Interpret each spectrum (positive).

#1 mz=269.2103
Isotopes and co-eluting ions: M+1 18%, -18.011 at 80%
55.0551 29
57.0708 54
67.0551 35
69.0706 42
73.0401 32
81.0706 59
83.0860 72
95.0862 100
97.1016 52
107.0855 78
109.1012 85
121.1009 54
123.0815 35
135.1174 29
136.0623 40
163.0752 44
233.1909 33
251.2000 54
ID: The ion is C16H29O3+. Estimated probability 0.97. RT = 799 s CE 30.
Peaks: 55.0551 C4H7+; 57.0708 C4H9+; 67.0551 C5H7+; 69.0706 C5H9+; 81.0706 C6H9+; 83.0860 C6H11+; 95.0862 C7H11+; 97.1016 C7H13+; 107.0855 C8H11+; 109.1012 C8H13+; 121.1009 C9H13+; 123.0815 C8H11O+; 135.1174 C10H15+; 233.1909 C16H25O+ (loss of 2 H2O)

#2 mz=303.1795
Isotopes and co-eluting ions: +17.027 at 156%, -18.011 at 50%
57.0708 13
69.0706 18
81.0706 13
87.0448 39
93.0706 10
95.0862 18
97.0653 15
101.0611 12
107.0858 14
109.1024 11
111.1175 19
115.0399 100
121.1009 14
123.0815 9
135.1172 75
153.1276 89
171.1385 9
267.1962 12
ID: C15H27O6+; most likely C15H26O6 as [M+H]+. No structure assigned. Estimated probability 0.98. RT = 802 s CE 30.
Peaks: 57.0708 C4H9+; 69.0706 C5H9+; 81.0706 C6H9+; 87.0448 C4H7O2+; 93.0706 C7H9+; 95.0862 C7H11+; 97.0653 C6H9O+; 107.0858 C8H11+; 109.1024 C8H13+; 111.1175 C8H15+; 115.0399 C5H7O3+; 121.1009 C9H13+; 123.0815 C8H11O+; 135.1172 C10H15+; 153.1276 C10H17O+; 171.1385 C10H19O2+

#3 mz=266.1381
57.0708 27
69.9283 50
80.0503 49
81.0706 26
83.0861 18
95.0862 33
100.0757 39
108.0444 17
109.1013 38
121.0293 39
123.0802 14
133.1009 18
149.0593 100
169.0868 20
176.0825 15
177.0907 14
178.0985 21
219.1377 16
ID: The ion is C14H20NO4+. Estimated probability 0.98. RT = 802 s CE 30.
Peaks: 57.0708 C4H9+; 80.0503 C5H6N+; 81.0706 C6H9+; 83.0861 C6H11+; 95.0862 C7H11+; 100.0757 C5H10NO+; 108.0444 C6H6NO+; 109.1013 C8H13+; 121.0293 C7H5O2+; 123.0802 C8H11O+; 133.1009 C10H13+; 149.0593 C9H9O2+; 169.0868 C9H13O3+ (loss of C5H7NO); 177.0907 C11H13O2+ (loss of C3H7NO2); 178.0985 C11H14O2+•

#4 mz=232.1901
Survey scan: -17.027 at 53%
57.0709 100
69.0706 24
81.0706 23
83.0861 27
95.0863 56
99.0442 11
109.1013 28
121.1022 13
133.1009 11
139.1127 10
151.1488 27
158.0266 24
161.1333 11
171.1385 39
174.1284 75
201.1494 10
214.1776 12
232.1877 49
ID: The ion is C12H26NO3+. Estimated probability 0.97. RT = 808 s CE 30.
Peaks: 57.0709 C4H9+; 69.0706 C5H9+; 81.0706 C6H9+; 83.0861 C6H11+; 95.0863 C7H11+; 99.0442 C5H7O2+; 109.1013 C8H13+; 121.1022 C9H13+; 133.1009 C10H13+ (loss of C2H13NO3); 139.1127 C9H15O+ (loss of C3H11NO2); 151.1488 C11H19+ (loss of CH7NO3); 161.1333 C12H17+ (loss of H9NO3); 171.1385 C10H19O2+ (loss of C2H7NO); 201.1494 C11H21O3+ (loss of CH5N)

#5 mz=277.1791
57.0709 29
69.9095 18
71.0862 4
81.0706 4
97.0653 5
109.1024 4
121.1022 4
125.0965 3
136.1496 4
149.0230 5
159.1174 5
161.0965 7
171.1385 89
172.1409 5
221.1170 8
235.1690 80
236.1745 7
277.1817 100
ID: The ion is C17H25O3+. Estimated probability 0.99. RT = 821 s CE 30.
Peaks: 57.0709 C4H9+; 71.0862 C5H11+; 81.0706 C6H9+; 97.0653 C6H9O+; 109.1024 C8H13+; 121.1022 C9H13+; 149.0230 C8H5O3+; 159.1174 C12H15+; 161.0965 C11H13O+; 171.1385 C10H19O2+; 221.1170 C13H17O3+ (loss of C4H8); 235.1690 C15H23O2+ (loss of C2H2O); 277.1817 C17H25O3+ precursor
Ranked candidates for C17H24O3 [M+H]+: (2,6-ditert-butyl-4-formylphenyl) acetate, CC(=O)Oc1c(C(C)(C)C)cc(C=O)cc1C(C)(C)C, p=30%; 3,5-Di-tert-butyl-4-hydroxycinnamic acid, (E)-, CC(C)(C)c1cc(C=CC(=O)O)cc(C(C)(C)C)c1O, p=4%; (2,4-ditert-butyl-6-formylphenyl) acetate, CC(=O)Oc1c(C=O)cc(C(C)(C)C)cc1C(C)(C)C, p=3%; 1-(3,5-ditert-butyl-4-hydroxyphenyl)propane-1,2-dione, CC(=O)C(=O)c1cc(C(C)(C)C)c(O)c(C(C)(C)C)c1, p=3%; not listed, p=60%

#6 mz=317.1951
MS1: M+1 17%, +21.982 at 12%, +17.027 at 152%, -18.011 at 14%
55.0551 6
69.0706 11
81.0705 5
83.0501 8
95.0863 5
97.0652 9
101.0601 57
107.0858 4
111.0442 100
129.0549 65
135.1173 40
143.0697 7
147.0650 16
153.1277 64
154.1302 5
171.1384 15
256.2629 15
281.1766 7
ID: C16H29O6+; most likely C16H28O6 as [M+H]+. No structure assigned. Estimated probability 0.96. RT = 828 s CE 30.
Peaks: 55.0551 C4H7+; 69.0706 C5H9+; 81.0705 C6H9+; 83.0501 C5H7O+; 95.0863 C7H11+; 97.0652 C6H9O+; 101.0601 C5H9O2+; 107.0858 C8H11+; 111.0442 C6H7O2+; 129.0549 C6H9O3+; 135.1173 C10H15+; 147.0650 C6H11O4+; 153.1277 C10H17O+; 171.1384 C10H19O2+

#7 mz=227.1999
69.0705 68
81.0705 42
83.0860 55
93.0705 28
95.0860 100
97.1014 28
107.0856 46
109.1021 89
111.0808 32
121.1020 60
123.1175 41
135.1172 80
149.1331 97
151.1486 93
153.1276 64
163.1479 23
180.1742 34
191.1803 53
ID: C14H27O2+; most likely C14H26O2 as [M+H]+. No structure assigned. Estimated probability 0.93. RT = 829 s CE 30.
Peaks: 69.0705 C5H9+; 81.0705 C6H9+; 83.0860 C6H11+; 93.0705 C7H9+; 95.0860 C7H11+; 97.1014 C7H13+; 107.0856 C8H11+; 109.1021 C8H13+; 111.0808 C7H11O+; 121.1020 C9H13+; 123.1175 C9H15+; 149.1331 C11H17+ (loss of C3H10O2); 151.1486 C11H19+ (loss of C3H8O2); 153.1276 C10H17O+ (loss of C4H10O); 163.1479 C12H19+ (loss of C2H8O2); 191.1803 C14H23+ (loss of 2 H2O)

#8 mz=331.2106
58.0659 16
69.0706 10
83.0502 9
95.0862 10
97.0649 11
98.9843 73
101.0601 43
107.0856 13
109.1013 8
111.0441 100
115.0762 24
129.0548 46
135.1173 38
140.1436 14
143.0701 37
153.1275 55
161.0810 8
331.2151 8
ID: C17H31O6+; most likely C17H30O6 as [M+H]+. No structure assigned. Estimated probability 0.96. RT = 830 s CE 30.
Peaks: 69.0706 C5H9+; 83.0502 C5H7O+; 95.0862 C7H11+; 97.0649 C6H9O+; 101.0601 C5H9O2+; 107.0856 C8H11+; 109.1013 C8H13+; 111.0441 C6H7O2+; 115.0762 C6H11O2+; 129.0548 C6H9O3+; 135.1173 C10H15+; 143.0701 C7H11O3+; 153.1275 C10H17O+; 161.0810 C7H13O4+; 331.2151 C17H31O6+ precursor

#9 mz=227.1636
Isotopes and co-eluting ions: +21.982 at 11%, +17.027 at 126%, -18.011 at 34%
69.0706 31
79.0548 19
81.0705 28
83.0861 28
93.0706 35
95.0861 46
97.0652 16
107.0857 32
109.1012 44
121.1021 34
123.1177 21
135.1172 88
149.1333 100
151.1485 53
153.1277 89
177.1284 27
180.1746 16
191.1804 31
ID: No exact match. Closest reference: Methyl jasmonate, CCC=CCC1C(=O)CCC1CC(=O)OC ([M+H]+ 225.1485), shifted by +2.0157 (+H2). That gives C13H22O3 ([M+H]+). The scaffold is a hypothesis. RT = 831 s CE 30.
Peaks: 69.0706 C5H9+; 79.0548 C6H7+; 81.0705 C6H9+; 83.0861 C6H11+; 93.0706 C7H9+; 95.0861 C7H11+; 97.0652 C6H9O+; 107.0857 C8H11+; 109.1012 C8H13+; 121.1021 C9H13+; 123.1177 C9H15+; 135.1172 C10H15+ (loss of C3H8O3); 149.1333 C11H17+ (loss of C2H6O3); 153.1277 C10H17O+ (loss of C3H6O2); 177.1284 C12H17O+ (loss of CH6O2)

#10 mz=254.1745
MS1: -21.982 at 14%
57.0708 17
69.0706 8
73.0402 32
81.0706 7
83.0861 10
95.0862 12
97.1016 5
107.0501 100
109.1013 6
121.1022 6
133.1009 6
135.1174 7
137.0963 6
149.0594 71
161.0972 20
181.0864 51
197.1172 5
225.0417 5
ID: C14H24NO3+; most likely C14H20O3 as [M+NH4]+. No structure assigned. Estimated probability 0.96. RT = 833 s CE 30.
Peaks: 57.0708 C4H9+; 69.0706 C5H9+; 81.0706 C6H9+; 83.0861 C6H11+; 95.0862 C7H11+; 97.1016 C7H13+; 107.0501 C7H7O+; 109.1013 C8H13+; 121.1022 C9H13+; 133.1009 C10H13+; 135.1174 C10H15+; 137.0963 C9H13O+; 161.0972 C11H13O+ (loss of C3H11NO2); 181.0864 C10H13O3+ (loss of C4H11N); 197.1172 C11H17O3+ (loss of C3H7N)
Ranked candidates for C14H20O3 [M+NH4]+: methyl 3-[4-[(2-methylpropan-2-yl)oxy]phenyl]propanoate, COC(=O)CCc1ccc(OC(C)(C)C)cc1, p=29%; not listed, p=71%

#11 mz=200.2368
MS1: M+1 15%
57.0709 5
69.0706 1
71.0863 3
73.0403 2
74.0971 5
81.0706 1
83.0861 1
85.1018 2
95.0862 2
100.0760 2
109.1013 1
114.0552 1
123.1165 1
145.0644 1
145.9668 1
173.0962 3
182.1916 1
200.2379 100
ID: The ion is C13H30N+. Estimated probability 0.97. RT = 839 s CE 30.
Peaks: 57.0709 C4H9+; 69.0706 C5H9+; 71.0863 C5H11+; 74.0971 C4H12N+; 83.0861 C6H11+; 85.1018 C6H13+; 200.2379 C13H30N+ precursor

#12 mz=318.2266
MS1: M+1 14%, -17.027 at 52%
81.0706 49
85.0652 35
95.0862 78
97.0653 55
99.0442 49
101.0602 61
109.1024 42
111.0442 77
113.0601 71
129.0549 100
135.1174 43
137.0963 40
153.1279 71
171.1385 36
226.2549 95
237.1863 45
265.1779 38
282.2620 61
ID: The ion is C16H32NO5+. Estimated probability 0.97. RT = 840 s CE 30.
Peaks: 81.0706 C6H9+; 85.0652 C5H9O+; 95.0862 C7H11+; 97.0653 C6H9O+; 99.0442 C5H7O2+; 101.0602 C5H9O2+; 109.1024 C8H13+; 111.0442 C6H7O2+; 113.0601 C6H9O2+; 129.0549 C6H9O3+; 135.1174 C10H15+; 137.0963 C9H13O+; 153.1279 C10H17O+; 171.1385 C10H19O2+; 237.1863 C15H25O2+ (loss of CH7NO3)

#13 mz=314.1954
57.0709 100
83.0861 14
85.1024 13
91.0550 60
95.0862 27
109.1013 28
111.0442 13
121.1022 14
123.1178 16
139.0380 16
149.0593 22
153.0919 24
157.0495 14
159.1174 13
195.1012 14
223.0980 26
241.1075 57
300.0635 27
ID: C16H28NO5+; most likely C16H24O5 as [M+NH4]+. No structure assigned. Estimated probability 0.92. RT = 841 s CE 30.
Peaks: 57.0709 C4H9+; 83.0861 C6H11+; 85.1024 C6H13+; 91.0550 C7H7+; 95.0862 C7H11+; 109.1013 C8H13+; 111.0442 C6H7O2+; 121.1022 C9H13+; 123.1178 C9H15+; 149.0593 C9H9O2+; 153.0919 C9H13O2+; 157.0495 C7H9O4+; 159.1174 C12H15+; 195.1012 C11H15O3+; 241.1075 C12H17O5+ (loss of C4H11N)

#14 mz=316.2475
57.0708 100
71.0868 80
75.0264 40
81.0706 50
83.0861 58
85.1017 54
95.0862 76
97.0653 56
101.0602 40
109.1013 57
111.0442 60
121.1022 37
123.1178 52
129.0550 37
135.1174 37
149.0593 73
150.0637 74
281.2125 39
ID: The ion is C17H34NO4+. Estimated probability 0.96. RT = 843 s CE 30.
Peaks: 57.0708 C4H9+; 81.0706 C6H9+; 83.0861 C6H11+; 85.1017 C6H13+; 95.0862 C7H11+; 97.0653 C6H9O+; 101.0602 C5H9O2+; 109.1013 C8H13+; 111.0442 C6H7O2+; 121.1022 C9H13+; 123.1178 C9H15+; 129.0550 C6H9O3+; 135.1174 C10H15+; 149.0593 C9H9O2+; 281.2125 C17H29O3+ (loss of H2O + NH3)

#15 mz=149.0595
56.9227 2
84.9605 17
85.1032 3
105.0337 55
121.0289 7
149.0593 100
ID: C9H9O2+; most likely C9H8O2 as [M+H]+. No structure assigned. Estimated probability 0.94. RT = 846 s CE 30.
Peaks: 105.0337 C7H5O+ (loss of C2H4O); 121.0289 C7H5O2+ (loss of C2H4); 149.0593 C9H9O2+ precursor
Ranked candidates for C9H8O2 [M+H]+: Vinyl benzoate, C=COC(=O)c1ccccc1, p=37%; 2,3-dihydrocyclohepta[b][1,4]dioxine, C1=CC=CC2=C(C=1)OCCO2, p=6%; not listed, p=57%

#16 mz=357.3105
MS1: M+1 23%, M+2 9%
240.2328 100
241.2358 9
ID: The ion is C20H41N2O3+. Estimated probability 0.98. RT = 848 s CE 30.
Peaks: 240.2328 C15H30NO+
Ranked candidates for C20H41N2O3 [M]+: CCCCCCCCCCCC(=O)NCCC[N+](C)(C)CC(=O)OC, p=30%; CCCCCCCCCCCC(=O)NCCC[N+](C)(C)CCC(=O)O (in silico), p=5%; CCCCCCCCCCCC(=O)NCCC[N+](C)(C)C(C)C(=O)O (in silico), p=3%; not listed, p=62%

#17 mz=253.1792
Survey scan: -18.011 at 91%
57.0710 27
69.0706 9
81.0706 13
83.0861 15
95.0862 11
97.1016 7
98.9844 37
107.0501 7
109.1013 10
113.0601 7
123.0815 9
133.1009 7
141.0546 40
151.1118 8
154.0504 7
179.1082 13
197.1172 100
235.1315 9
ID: C15H25O3+; most likely C15H24O3 as [M+H]+. No structure assigned. Estimated probability 0.92. RT = 848 s CE 30.
Peaks: 57.0710 C4H9+; 69.0706 C5H9+; 81.0706 C6H9+; 83.0861 C6H11+; 95.0862 C7H11+; 97.1016 C7H13+; 107.0501 C7H7O+; 109.1013 C8H13+; 113.0601 C6H9O2+; 123.0815 C8H11O+; 133.1009 C10H13+; 141.0546 C7H9O3+; 151.1118 C10H15O+; 179.1082 C11H15O2+ (loss of C4H10O); 197.1172 C11H17O3+ (loss of C4H8)

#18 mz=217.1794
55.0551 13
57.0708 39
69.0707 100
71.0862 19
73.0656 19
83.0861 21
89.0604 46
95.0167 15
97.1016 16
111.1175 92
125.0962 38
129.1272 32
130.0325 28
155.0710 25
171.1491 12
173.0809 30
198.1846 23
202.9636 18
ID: C12H25O3+; most likely C12H24O3 as [M+H]+. No structure assigned. Estimated probability 0.98. RT = 849 s CE 30.
Peaks: 55.0551 C4H7+; 57.0708 C4H9+; 69.0707 C5H9+; 71.0862 C5H11+; 73.0656 C4H9O+; 83.0861 C6H11+; 97.1016 C7H13+; 111.1175 C8H15+; 129.1272 C8H17O+ (loss of C4H8O2)

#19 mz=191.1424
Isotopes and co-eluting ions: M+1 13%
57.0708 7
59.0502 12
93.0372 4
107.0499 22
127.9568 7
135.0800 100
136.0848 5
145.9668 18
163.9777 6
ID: The ion is C13H19O+. This ion alone may not settle the call. Estimated probability 0.98. RT = 851 s CE 30.
Peaks: 57.0708 C4H9+; 59.0502 C3H7O+; 107.0499 C7H7O+ (loss of C6H12); 135.0800 C9H11O+ (loss of C4H8)

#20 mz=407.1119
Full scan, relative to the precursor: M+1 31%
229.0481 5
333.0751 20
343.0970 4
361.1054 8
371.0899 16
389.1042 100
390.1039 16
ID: C23H19O7+; most likely C23H18O7 as [M+H]+. No structure assigned. Class: Benzene and substituted derivatives. Estimated probability 0.95. RT = 852 s CE 30.
Peaks: 389.1042 C23H17O6+ (loss of H2O)
Ranked candidates for C23H18O7 [M+H]+: O=C(O)CCC(=O)c1ccc(Oc2ccc(Oc3ccc(C(=O)O)cc3)cc2)cc1 (in silico), p=19%; not listed, p=81%

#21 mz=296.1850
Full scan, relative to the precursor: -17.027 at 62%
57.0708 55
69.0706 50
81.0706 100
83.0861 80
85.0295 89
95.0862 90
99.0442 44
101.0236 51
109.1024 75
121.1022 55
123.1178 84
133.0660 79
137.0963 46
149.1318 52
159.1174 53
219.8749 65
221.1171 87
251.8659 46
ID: The ion is C16H26NO4+. Estimated probability 0.99. RT = 854 s CE 30.
Peaks: 57.0708 C4H9+; 69.0706 C5H9+; 81.0706 C6H9+; 83.0861 C6H11+; 85.0295 C4H5O2+; 95.0862 C7H11+; 99.0442 C5H7O2+; 101.0236 C4H5O3+; 109.1024 C8H13+; 121.1022 C9H13+; 123.1178 C9H15+; 133.0660 C9H9O+; 137.0963 C9H13O+; 159.1174 C12H15+; 221.1171 C13H17O3+ (loss of C3H9NO)

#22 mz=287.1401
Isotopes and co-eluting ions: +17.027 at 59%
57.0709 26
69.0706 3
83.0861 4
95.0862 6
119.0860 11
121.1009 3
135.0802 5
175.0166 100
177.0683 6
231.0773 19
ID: C14H24O4P+; most likely C14H23O4P as [M+H]+. No structure assigned. Estimated probability 0.95. RT = 857 s CE 30.
Peaks: 57.0709 C4H9+; 95.0862 C7H11+; 119.0860 C9H11+; 135.0802 C9H11O+; 175.0166 C6H8O4P+; 177.0683 C7H14O3P+
Ranked candidates for C14H23O4P [M+H]+: (2,4-ditert-butylphenyl) dihydrogen phosphate, CC(C)(C)c1ccc(OP(=O)(O)O)c(C(C)(C)C)c1, p=30%; (3,5-ditert-butylphenyl) dihydrogen phosphate, CC(C)(C)c1cc(OP(=O)(O)O)cc(C(C)(C)C)c1, p=20%; not listed, p=50%

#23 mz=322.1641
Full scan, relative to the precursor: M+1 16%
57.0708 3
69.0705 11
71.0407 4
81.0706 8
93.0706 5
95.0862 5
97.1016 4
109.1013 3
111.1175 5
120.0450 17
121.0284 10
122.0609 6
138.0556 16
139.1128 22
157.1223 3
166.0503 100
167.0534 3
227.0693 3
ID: The ion is C17H24NO5+. Estimated probability 0.94. RT = 863 s CE 30.
Peaks: 69.0705 C5H9+; 81.0706 C6H9+; 93.0706 C7H9+; 95.0862 C7H11+; 97.1016 C7H13+; 111.1175 C8H15+; 120.0450 C7H6NO+; 121.0284 C7H5O2+; 122.0609 C7H8NO+; 138.0556 C7H8NO2+; 139.1128 C9H15O+; 166.0503 C8H8NO3+

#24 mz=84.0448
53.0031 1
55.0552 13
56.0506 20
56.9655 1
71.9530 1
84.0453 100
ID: No confident match or formula. RT = 872 s CE 30.

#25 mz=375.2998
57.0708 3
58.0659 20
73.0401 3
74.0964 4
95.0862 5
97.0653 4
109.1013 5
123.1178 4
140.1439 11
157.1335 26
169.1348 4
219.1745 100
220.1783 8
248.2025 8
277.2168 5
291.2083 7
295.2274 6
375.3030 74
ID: The ion is C23H39N2O2+. Estimated probability 0.95. RT = 875 s CE 30.
Peaks: 58.0659 C3H8N+; 95.0862 C7H11+; 97.0653 C6H9O+; 109.1013 C8H13+; 123.1178 C9H15+; 140.1439 C9H18N+; 157.1335 C8H17N2O+; 219.1745 C15H23O+; 248.2025 C16H26NO+; 277.2168 C18H29O2+ (loss of C5H10N2); 291.2083 C17H27N2O2+ (loss of C6H12); 375.3030 C23H39N2O2+ precursor

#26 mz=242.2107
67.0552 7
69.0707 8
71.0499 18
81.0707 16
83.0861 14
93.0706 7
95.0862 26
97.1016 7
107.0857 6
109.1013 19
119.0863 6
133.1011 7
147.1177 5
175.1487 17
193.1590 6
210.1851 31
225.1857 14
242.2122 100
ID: The ion is C14H28NO2+. Estimated probability 1.00. RT = 877 s CE 30.
Peaks: 67.0552 C5H7+; 69.0707 C5H9+; 71.0499 C4H7O+; 81.0707 C6H9+; 83.0861 C6H11+; 93.0706 C7H9+; 95.0862 C7H11+; 97.1016 C7H13+; 107.0857 C8H11+; 109.1013 C8H13+; 119.0863 C9H11+; 133.1011 C10H13+; 147.1177 C11H15+ (loss of C3H13NO2); 175.1487 C13H19+ (loss of CH9NO2); 193.1590 C13H21O+ (loss of CH7NO); 210.1851 C13H24NO+ (loss of CH4O); 225.1857 C14H25O2+ (loss of NH3); 242.2122 C14H28NO2+ precursor

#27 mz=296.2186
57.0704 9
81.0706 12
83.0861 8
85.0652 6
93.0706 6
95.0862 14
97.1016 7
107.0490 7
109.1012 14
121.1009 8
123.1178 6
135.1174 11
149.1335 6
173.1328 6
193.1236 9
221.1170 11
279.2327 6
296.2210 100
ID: The ion is C15H31NNaO3+. This ion alone may not settle the call. Estimated probability 0.90. RT = 879 s CE 30.
Peaks: 57.0704 C4H9+; 81.0706 C6H9+; 83.0861 C6H11+; 85.0652 C5H9O+; 93.0706 C7H9+; 95.0862 C7H11+; 97.1016 C7H13+; 107.0490 C7H7O+; 109.1012 C8H13+; 121.1009 C9H13+; 123.1178 C9H15+; 135.1174 C10H15+; 149.1335 C11H17+; 173.1328 C13H17+; 296.2210 C15H31NNaO3+ precursor

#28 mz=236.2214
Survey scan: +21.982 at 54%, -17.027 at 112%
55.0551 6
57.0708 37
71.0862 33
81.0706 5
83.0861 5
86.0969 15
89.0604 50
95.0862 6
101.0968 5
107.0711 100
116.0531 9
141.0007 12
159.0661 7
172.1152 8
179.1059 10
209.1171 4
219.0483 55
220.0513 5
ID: C12H30NO3+; most likely C12H26O3 as [M+NH4]+. No structure assigned. Estimated probability 0.98. RT = 883 s CE 30.
Peaks: 55.0551 C4H7+; 57.0708 C4H9+; 71.0862 C5H11+; 81.0706 C6H9+; 83.0861 C6H11+; 95.0862 C7H11+; 101.0968 C6H13O+; 107.0711 C4H11O3+

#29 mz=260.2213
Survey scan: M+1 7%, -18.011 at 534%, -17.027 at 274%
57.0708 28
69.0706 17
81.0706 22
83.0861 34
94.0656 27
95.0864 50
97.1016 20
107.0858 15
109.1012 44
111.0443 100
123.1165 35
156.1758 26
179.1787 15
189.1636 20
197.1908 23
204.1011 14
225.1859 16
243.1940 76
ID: The ion is C14H30NO3+. Estimated probability 1.00. RT = 884 s CE 30.
Peaks: 57.0708 C4H9+; 69.0706 C5H9+; 81.0706 C6H9+; 83.0861 C6H11+; 95.0864 C7H11+; 97.1016 C7H13+; 107.0858 C8H11+; 109.1012 C8H13+; 111.0443 C6H7O2+; 123.1165 C9H15+; 156.1758 C10H22N+; 189.1636 C14H21+ (loss of H9NO3); 197.1908 C13H25O+ (loss of CH5NO2); 225.1859 C14H25O2+ (loss of H2O + NH3)

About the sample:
Sample origin: Homo sapiens
Acquired on: Agilent 6545 QTOF
Strain: MDA-MB-231
Extract: 80% methanol
Material: breast cancer cells
Genotype: KDM2B knockdown (shKDM2B)
Run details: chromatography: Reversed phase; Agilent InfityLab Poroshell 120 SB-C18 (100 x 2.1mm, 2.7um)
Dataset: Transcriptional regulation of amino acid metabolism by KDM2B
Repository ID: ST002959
